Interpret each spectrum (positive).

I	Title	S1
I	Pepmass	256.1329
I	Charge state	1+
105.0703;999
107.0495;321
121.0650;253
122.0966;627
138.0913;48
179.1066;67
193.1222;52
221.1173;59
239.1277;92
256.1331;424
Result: C16H18NO2+; most likely C16H17NO2 as [M+H]+. No structure assigned. (p = 0.98). RT 6.5 min.
Assigned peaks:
  256.1331 precursor
  179.1066 C11H15O2+ (loss of C5H3N)
  138.0913 C8H12NO+
  122.0966 C8H12N+
  121.0650 C8H9O+
  107.0495 C7H7O+
  105.0703 C8H9+

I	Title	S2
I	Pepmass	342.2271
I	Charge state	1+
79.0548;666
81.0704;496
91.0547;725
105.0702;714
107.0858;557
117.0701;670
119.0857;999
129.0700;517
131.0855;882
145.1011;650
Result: The ion is C18H32NO5+. (p = 1.00). RT 6.5 min.
Assigned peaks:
  129.0700 C10H9+
  119.0857 C9H11+
  117.0701 C9H9+
  107.0858 C8H11+
  105.0702 C8H9+
  91.0547 C7H7+
  81.0704 C6H9+
  79.0548 C6H7+

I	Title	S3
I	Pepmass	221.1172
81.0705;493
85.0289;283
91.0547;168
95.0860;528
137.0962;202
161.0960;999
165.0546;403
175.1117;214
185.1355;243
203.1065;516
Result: No annotation. RT 6.5 min.

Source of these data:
Source given for the study: environmental samples
MS platform: Q Exactive
Preparation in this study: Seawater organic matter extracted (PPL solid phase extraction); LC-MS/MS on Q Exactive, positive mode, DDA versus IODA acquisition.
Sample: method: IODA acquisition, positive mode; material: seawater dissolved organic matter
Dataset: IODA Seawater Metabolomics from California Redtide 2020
